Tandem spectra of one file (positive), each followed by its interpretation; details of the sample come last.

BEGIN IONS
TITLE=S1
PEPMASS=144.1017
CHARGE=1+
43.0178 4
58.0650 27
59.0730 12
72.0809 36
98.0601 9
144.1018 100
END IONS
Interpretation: The ion is C7H14NO2+. (p = 1.00). Observed at 8.2 min. Collision energy 50.
Chance of each structure for C7H14NO2 [M]+: trimethyl-(2-oxooxolan-3-yl)azanium, C[N+](C)(C)C1CCOC1=O 0.08 | trimethyl(prop-2-enoyloxymethyl)azanium, C=CC(=O)OC[N+](C)(C)C 0.04 | (2-ethenoxy-2-oxoethyl)-trimethylazanium, C=COC(=O)C[N+](C)(C)C 0.04 | something else 0.84
Annotated peaks: 144.1018 = C7H14NO2+ (precursor) | 98.0601 = C5H8NO+ (C2H6O lost) | 72.0809 = C4H10N+ (C3H4O2 lost) | 58.0650 = C3H8N+ (C4H6O2 lost) | 43.0178 = C2H3O+ (C5H11NO lost)

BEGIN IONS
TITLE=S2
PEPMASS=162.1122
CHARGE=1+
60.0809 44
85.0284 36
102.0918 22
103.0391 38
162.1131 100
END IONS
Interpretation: The ion is C7H16NO3+. Class: Organonitrogen compounds. (p = 1.00). Observed at 8.2 min. Collision energy 50.
Annotated peaks: 162.1131 = C7H16NO3+ (precursor) | 103.0391 = C4H7O3+ (C3H9N lost) | 102.0918 = C5H12NO+ (C2H4O2 lost) | 85.0284 = C4H5O2+ (C3H11NO lost) | 60.0809 = C3H10N+ (C4H6O3 lost)

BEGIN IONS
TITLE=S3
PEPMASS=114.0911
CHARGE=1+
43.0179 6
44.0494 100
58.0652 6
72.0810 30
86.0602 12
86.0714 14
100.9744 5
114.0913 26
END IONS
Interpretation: The ion is C6H12NO+. (p = 0.97). Observed at 8.2 min. Collision energy 50.
Annotated peaks: 114.0913 = C6H12NO+ (precursor) | 86.0602 = C4H8NO+ (C2H4 lost) | 72.0810 = C4H10N+ (C2H2O lost) | 58.0652 = C3H8N+ (C3H4O lost) | 44.0494 = C2H6N+ (C4H6O lost) | 43.0179 = C2H3O+ (C4H9N lost)

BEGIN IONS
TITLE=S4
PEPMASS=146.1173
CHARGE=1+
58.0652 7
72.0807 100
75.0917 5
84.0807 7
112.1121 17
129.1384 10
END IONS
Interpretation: The ion is C7H16NO2+. Class: Carboxylic acids and derivatives. (p = 1.00). Observed at 8.2 min. Collision energy 50.
Annotated peaks: 84.0807 = C5H10N+ (C2H6O2 lost) | 72.0807 = C4H10N+ (C3H6O2 lost) | 58.0652 = C3H8N+ (C4H8O2 lost)

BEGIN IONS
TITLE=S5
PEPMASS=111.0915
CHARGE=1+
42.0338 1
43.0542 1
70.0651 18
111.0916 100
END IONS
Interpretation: The ion is C6H11N2+. (p = 0.99). Observed at 8.2 min. Collision energy 50.
Annotated peaks: 111.0916 = C6H11N2+ (precursor) | 70.0651 = C4H8N+ (C2H3N lost) | 42.0338 = C2H4N+ (C4H7N lost)

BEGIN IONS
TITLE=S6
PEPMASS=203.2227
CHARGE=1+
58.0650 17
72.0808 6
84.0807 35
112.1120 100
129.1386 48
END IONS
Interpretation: Spermine, C10H26N4, [M+H]+, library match (level 2). SMILES NCCCNCCCCNCCCN. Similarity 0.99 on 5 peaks. Observed at 8.2 min. Collision energy 50.
Annotated peaks: 129.1386 = C7H17N2+ (piece *CCCCNCCCN) | 84.0807 = C5H10N+ (C5H17N3 lost) | 72.0808 = C4H10N+ (C6H17N3 lost) | 58.0650 = C3H8N+ (C7H19N3 lost)

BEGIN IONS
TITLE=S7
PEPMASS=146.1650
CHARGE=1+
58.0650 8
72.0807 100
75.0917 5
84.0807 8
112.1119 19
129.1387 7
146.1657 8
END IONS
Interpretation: [M+H]+, C7H19N3, C(CCN)NCCCCN, spermidine [level 2]. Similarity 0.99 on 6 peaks. Observed at 8.2 min. Collision energy 50.
Annotated peaks: 146.1657 = C7H20N3+ (precursor) | 129.1387 = C7H17N2+ (NH3 lost) | 75.0917 = C3H11N2+ (C4H9N lost) | 72.0807 = C4H10N+ (piece *CCCCN) | 58.0650 = C3H8N+ (C4H12N2 lost)

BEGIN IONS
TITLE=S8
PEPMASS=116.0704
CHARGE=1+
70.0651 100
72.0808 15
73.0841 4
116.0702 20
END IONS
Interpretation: C5H9NO2, seen as [M+H]+; assigned to Proline, O=C(O)C1CCCN1. Class: Carboxylic acids and derivatives. (p = 0.96). Observed at 8.2 min. Collision energy 50.
Chance of each structure for C5H9NO2 [M+H]+: Proline, O=C(O)C1CCCN1 0.96 | something else 0.04
Annotated peaks: 116.0702 = C5H10NO2+ (precursor) | 72.0808 = C4H10N+ (CO2 lost) | 70.0651 = C4H8N+ pyrrolinium (proline/pyrrolidine immonium)

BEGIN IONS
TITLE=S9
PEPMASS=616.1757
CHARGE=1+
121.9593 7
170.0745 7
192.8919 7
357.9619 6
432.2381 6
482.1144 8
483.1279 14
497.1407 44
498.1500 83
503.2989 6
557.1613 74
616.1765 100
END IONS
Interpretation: Unknown. Observed at 8.2 min. Collision energy 50.

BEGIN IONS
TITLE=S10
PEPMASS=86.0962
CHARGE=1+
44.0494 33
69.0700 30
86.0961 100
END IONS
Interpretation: The ion is C5H12N+. May be an in-source fragment. (p = 1.00). Observed at 8.2 min. Collision energy 50.
Annotated peaks: 86.0961 = C5H12N+ (precursor) | 69.0700 = C5H9+ (NH3 lost) | 44.0494 = C2H6N+ (C3H6 lost)

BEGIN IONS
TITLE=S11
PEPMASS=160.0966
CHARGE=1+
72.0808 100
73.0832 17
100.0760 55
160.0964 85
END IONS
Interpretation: Ion C7H14NO3+, likely [M+H]+ of C7H13NO3; structure open. (p = 0.91). Observed at 8.2 min. Collision energy 50.
Annotated peaks: 160.0964 = C7H14NO3+ (precursor) | 100.0760 = C5H10NO+ (C2H4O2 lost) | 72.0808 = C4H10N+ (C3H4O3 lost)

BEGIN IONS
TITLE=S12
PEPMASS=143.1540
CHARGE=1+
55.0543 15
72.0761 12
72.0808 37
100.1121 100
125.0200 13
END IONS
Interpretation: The ion is C8H19N2+. (p = 1.00). Observed at 8.2 min. Collision energy 50.
Annotated peaks: 100.1121 = C6H14N+ (C2H5N lost) | 72.0808 = C4H10N+ (C4H9N lost) | 55.0543 = C4H7+ (C4H12N2 lost)

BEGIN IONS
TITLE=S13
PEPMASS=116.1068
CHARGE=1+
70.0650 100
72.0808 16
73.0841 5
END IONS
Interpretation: The ion is C6H14NO+. (p = 1.00). Observed at 8.2 min. Collision energy 50.
Annotated peaks: 72.0808 = C4H10N+ (C2H4O lost) | 70.0650 = C4H8N+ (C2H6O lost)

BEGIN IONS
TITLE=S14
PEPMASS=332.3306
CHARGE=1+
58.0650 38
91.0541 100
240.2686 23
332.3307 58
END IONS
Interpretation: Benzyl-dimethyl-tetradecylammonium, CCCCCCCCCCCCCC[N+](C)(C)Cc1ccccc1 or a close isomer (C23H42N, [M]+). (p = 0.97). Observed at 8.2 min. Collision energy 50.
Chance of each structure for C23H42N [M]+: Benzyl-dimethyl-tetradecylammonium, CCCCCCCCCCCCCC[N+](C)(C)Cc1ccccc1 0.97 | something else 0.03
Annotated peaks: 332.3307 = C23H42N+ (precursor) | 240.2686 = C16H34N+ (C7H8 lost) | 91.0541 = C7H7+ | 58.0650 = C3H8N+

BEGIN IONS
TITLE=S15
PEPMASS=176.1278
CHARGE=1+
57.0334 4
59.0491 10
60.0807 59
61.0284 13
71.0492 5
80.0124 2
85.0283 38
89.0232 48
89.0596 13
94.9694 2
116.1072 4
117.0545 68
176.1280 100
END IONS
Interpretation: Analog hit: Carnitine | C[N+](C)(C)CC(O)CC(=O)[O-] | [M+H]+ | delta +14.0157 | +CH2. Ion C8H18NO3+, neutral C8H17NO3. The formula is firmer than the structure. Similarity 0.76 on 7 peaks. Observed at 8.2 min. Collision energy 50.
Annotated peaks: 176.1280 = C8H18NO3+ (precursor) | 117.0545 = C5H9O3+ (C3H9N lost) | 116.1072 = C6H14NO+ (C2H4O2 lost) | 85.0283 = C4H5O2+ (C4H13NO lost) | 71.0492 = C4H7O+ (C4H11NO2 lost) | 61.0284 = C2H5O2+ (C6H13NO lost) | 60.0807 = C3H10N+ (C5H8O3 lost) | 57.0334 = C3H5O+ (C5H13NO2 lost)

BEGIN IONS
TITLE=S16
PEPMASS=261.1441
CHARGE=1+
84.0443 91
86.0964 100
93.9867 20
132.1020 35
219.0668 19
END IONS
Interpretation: Ion C11H21N2O5+, likely [M+H]+ of C11H20N2O5; structure open. (p = 0.98). Observed at 8.2 min. Collision energy 50.
Chance of each structure for C11H20N2O5 [M+H]+: gamma-Glutamylleucine, CC(C)CC(NC(=O)CCC(N)C(=O)O)C(=O)O 0.19 | gamma-Glu-Ile, CCC(C)C(NC(=O)CCC(N)C(=O)O)C(=O)O 0.11 | Glu-Leu, CC(C)CC(NC(=O)C(N)CCC(=O)O)C(=O)O 0.09 | something else 0.61
Annotated peaks: 132.1020 = C6H14NO2+ (C5H7NO3 lost) | 86.0964 = C5H12N+ (C6H9NO5 lost) | 84.0443 = C4H6NO+ (C7H15NO4 lost)

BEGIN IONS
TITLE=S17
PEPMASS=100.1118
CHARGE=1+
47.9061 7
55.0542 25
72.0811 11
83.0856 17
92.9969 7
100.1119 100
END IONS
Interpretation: The ion is C6H14N+. (p = 1.00). Observed at 8.2 min. Collision energy 50.
Annotated peaks: 100.1119 = C6H14N+ (precursor) | 83.0856 = C6H11+ (NH3 lost) | 72.0811 = C4H10N+ (C2H4 lost) | 55.0542 = C4H7+ (C2H7N lost)

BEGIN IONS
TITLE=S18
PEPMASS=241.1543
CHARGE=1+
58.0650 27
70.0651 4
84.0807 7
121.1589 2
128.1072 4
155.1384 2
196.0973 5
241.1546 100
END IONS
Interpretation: The ion is C12H21N2O3+. Class: Carboxylic acids and derivatives. (p = 1.00). Observed at 8.2 min. Collision energy 50.
Chance of each structure: N,N-dimethyl-prolyl-proline, C[N+]1(C)CCCC1C(=O)N1CCCC1C(=O)O as [M]+ 0.30 | CN(C)CCC=CC(=O)N1CCCC1C(=O)O as [M+H]+ (in silico) 0.03 | something else 0.67
Annotated peaks: 241.1546 = C12H21N2O3+ (precursor) | 196.0973 = C10H14NO3+ (C2H7N lost) | 128.1072 = C7H14NO+ (C5H7NO2 lost) | 84.0807 = C5H10N+ (C7H11NO3 lost) | 70.0651 = C4H8N+ (C8H13NO3 lost) | 58.0650 = C3H8N+ (C9H13NO3 lost)

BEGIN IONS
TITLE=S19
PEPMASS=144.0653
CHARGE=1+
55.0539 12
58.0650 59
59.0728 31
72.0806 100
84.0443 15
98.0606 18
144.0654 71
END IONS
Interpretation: The ion is C6H10NO3+. (p = 0.97). Observed at 8.2 min. Collision energy 50.
Annotated peaks: 144.0654 = C6H10NO3+ (precursor) | 98.0606 = C5H8NO+ (CH2O2 lost) | 84.0443 = C4H6NO+ (C2H4O2 lost) | 72.0806 = C4H10N+ (C2O3 lost) | 58.0650 = C3H8N+ (C3H2O3 lost) | 55.0539 = C4H7+ (C2H3NO3 lost)

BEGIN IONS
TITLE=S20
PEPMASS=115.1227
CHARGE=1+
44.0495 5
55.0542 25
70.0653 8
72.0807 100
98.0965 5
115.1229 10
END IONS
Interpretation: Ion C6H15N2+, likely [M+H]+ of C6H14N2; structure open. (p = 0.74). Observed at 8.2 min. Collision energy 50.
Chance of each structure for C6H14N2 [M+H]+: 2,4,5-trimethylimidazolidine, CC1NC(C)C(C)N1 0.05 | 2-methyl-1,3-diazepane, CC1NCCCCN1 0.04 | N'-ethenylbutane-1,4-diamine, C=CNCCCCN 0.04 | 2-(aziridin-1-yl)-2-methylpropan-1-amine, CC(C)(CN)N1CC1 0.03 | something else 0.84
Annotated peaks: 115.1229 = C6H15N2+ (precursor) | 98.0965 = C6H12N+ (NH3 lost) | 72.0807 = C4H10N+ (C2H5N lost) | 70.0653 = C4H8N+ (C2H7N lost) | 55.0542 = C4H7+ (C2H8N2 lost) | 44.0495 = C2H6N+ (C4H9N lost)

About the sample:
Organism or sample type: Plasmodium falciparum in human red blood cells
Mass spectrometer: Thermo Orbitrap Exploris 240
Sample metadata: health: infected; strain: PfD7-GFP; time: 12 h; material: red blood cells; dose: 41 µM; chromatography: HILIC; Atlantis Premier BEH Z-HILIC (100 x 2.1mm, 1.7um)
Data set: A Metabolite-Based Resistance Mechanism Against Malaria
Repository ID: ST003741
